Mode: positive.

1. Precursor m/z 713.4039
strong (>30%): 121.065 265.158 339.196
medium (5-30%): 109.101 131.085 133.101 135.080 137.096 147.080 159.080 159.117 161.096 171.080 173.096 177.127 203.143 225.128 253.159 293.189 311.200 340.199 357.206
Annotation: The ion is C44H57O8+. Confidence 0.98. Observed at 263 s.

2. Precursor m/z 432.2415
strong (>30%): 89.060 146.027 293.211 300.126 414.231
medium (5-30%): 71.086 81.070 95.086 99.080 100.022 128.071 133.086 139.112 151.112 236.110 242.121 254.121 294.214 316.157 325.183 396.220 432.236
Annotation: Likely formula C21H37NO6S ([M+H]+, ion C21H38NO6S+). Confidence 0.88. Observed at 254 s.

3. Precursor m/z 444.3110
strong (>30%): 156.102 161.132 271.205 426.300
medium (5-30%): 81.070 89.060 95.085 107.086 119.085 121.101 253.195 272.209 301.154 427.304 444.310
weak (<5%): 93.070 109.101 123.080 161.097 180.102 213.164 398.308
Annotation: The ion is C27H42NO4+. Likely class: Steroids and steroid derivatives. Confidence 1.00. Observed at 277 s.

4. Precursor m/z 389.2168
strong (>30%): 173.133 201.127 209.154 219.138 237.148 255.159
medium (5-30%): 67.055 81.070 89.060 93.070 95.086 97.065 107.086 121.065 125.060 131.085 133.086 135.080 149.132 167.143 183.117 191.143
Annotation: Likely formula C19H32O8 ([M+H]+, ion C19H33O8+). Confidence 0.97. Observed at 252 s.

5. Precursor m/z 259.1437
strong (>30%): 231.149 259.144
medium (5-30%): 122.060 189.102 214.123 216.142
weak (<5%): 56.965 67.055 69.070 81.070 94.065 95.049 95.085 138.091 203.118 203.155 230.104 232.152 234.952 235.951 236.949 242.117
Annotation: The ion is C15H19N2O2+. Confidence 1.00. Observed at 277 s.

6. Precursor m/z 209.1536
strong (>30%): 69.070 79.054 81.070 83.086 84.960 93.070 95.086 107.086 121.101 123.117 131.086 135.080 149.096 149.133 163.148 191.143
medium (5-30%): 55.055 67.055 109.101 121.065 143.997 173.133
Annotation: The ion is C13H21O2+. Confidence 1.00. May be an in-source fragment of scan 4. Observed at 249 s.

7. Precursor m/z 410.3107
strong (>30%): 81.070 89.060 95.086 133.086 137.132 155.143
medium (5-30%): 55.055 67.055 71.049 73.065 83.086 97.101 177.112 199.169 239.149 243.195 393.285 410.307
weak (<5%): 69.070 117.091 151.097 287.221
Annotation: Likely formula C20H40O7 ([M+NH4]+, ion C20H44NO7+). Confidence 0.99. Observed at 266 s.

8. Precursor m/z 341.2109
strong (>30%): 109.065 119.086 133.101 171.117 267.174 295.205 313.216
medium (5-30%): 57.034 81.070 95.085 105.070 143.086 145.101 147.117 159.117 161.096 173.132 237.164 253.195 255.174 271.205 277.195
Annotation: The ion is C22H29O3+. Likely class: Steroids and steroid derivatives. Confidence 0.99. Observed at 273 s.

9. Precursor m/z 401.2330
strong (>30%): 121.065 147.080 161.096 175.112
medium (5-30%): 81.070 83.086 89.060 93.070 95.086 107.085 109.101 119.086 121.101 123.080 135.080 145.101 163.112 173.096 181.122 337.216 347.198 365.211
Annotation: Likely formula C24H32O5 ([M+H]+, ion C24H33O5+). Likely class: Steroids and steroid derivatives. Confidence 0.95. Observed at 245 s.

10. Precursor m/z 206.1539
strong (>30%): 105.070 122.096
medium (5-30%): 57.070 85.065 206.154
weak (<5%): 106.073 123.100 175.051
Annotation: Likely formula C13H19NO ([M+H]+, ion C13H20NO+). Likely class: Fatty Acyls. Confidence 0.99. Observed at 264 s.
Candidates for C13H19NO [M+H]+, with the chance of each: N-(2-phenylethyl)pentanamide, CCCCC(=O)NCCc1ccccc1: 0.19 | 3-methyl-n-(2-phenylethyl)butanamide, CC(C)CC(=O)NCCc1ccccc1: 0.19 | 2-Methylbutyric acid 2-phenylethylamide, CCC(C)C(=O)NCCc1ccccc1: 0.03 | none of these: 0.59

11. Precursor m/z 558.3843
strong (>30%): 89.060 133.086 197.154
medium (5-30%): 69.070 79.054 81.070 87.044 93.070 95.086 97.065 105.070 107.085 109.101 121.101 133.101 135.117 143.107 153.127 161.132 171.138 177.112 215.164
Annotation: Likely formula C26H52O11 ([M+NH4]+, ion C26H56NO11+). Confidence 0.95. Observed at 271 s.
Candidates for C26H52O11 [M+NH4]+, with the chance of each: O=C(CCCCCCCCCO)OCCOCCOCCOCCOCCOCCOCCOCCO (in silico): 0.14 | none of these: 0.86

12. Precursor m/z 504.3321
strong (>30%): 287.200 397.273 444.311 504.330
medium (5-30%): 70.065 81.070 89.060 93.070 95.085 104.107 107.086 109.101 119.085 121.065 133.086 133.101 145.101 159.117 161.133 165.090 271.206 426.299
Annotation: Tentative composition C29H46NO6+. Confidence 0.76. Observed at 278 s.

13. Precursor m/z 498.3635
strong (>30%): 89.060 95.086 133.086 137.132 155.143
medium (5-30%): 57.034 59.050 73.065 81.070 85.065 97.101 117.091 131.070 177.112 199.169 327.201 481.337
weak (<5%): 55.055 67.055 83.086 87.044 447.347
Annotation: Likely formula C24H48O9 ([M+NH4]+, ion C24H52NO9+). Confidence 0.99. Observed at 275 s.

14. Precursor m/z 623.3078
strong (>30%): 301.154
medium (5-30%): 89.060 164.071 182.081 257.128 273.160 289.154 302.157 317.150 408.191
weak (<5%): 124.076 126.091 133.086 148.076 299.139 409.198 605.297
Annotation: Likely formula C33H42N4O8 ([M+H]+, ion C33H43N4O8+). Likely class: Tetrapyrroles and derivatives. Confidence 0.93. Observed at 248 s.

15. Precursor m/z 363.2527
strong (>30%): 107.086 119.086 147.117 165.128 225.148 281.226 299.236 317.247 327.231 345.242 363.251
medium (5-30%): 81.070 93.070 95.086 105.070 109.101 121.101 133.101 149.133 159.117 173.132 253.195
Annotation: Level 3: related to the [M+H]+ ion of Hecogenin, CC1CCC2(OC1)OC1CC3C4CCC5CC(O)CCC5(C)C4CC(=O)C3(C)C1C2C, with -C5H8 (-68.0626 Da). So [M+H]+ of C22H34O4. Treat the relationship as a lead only. Observed at 278 s.

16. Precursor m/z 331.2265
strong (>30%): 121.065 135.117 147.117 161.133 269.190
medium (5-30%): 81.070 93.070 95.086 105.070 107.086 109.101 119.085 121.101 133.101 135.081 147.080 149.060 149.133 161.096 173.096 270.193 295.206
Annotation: Level 3: related to the [M+H]+ ion of Boldenone, CC12C=CC(=O)C=C1CCC1C2CCC2(C)C(O)CCC12, with +C2H4O (+44.0262 Da). Ion C21H31O3+, neutral C21H30O3. The formula is firmer than the structure. Observed at 267 s.

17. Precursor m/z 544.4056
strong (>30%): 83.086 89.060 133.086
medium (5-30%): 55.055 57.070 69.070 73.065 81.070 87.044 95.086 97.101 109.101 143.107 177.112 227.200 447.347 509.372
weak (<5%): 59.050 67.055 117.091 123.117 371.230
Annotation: Likely formula C26H54O10 ([M+NH4]+, ion C26H58NO10+). Confidence 0.97. Observed at 272 s.
Candidates for C26H54O10 [M+NH4]+, with the chance of each: CCCCCCCCC(O)COCCOCCOCCOCCOCCOCCOCCOCCO: 0.34 | OCCCCCCCCCCOCCOCCOCCOCCOCCOCCOCCOCCO (in silico): 0.05 | none of these: 0.61

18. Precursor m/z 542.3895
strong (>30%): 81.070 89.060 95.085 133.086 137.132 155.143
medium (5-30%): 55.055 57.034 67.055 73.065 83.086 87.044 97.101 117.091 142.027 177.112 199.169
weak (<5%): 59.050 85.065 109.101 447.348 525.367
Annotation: Likely formula C26H52O10 ([M+NH4]+, ion C26H56NO10+). Confidence 0.99. Observed at 276 s.

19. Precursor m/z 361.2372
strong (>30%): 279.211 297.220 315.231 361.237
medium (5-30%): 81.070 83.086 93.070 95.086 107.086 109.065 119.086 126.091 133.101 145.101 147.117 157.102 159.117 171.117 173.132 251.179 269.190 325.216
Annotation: The ion is C22H33O4+. Confidence 1.00. Observed at 248 s.

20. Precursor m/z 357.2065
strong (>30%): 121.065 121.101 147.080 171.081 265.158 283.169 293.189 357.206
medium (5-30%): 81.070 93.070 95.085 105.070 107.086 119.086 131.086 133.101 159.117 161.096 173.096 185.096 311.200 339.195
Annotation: The ion is C22H29O4+. Likely class: Steroids and steroid derivatives. Confidence 1.00. Observed at 255 s.

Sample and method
Organism: Homo sapiens
Acquired on: Q Exactive
Study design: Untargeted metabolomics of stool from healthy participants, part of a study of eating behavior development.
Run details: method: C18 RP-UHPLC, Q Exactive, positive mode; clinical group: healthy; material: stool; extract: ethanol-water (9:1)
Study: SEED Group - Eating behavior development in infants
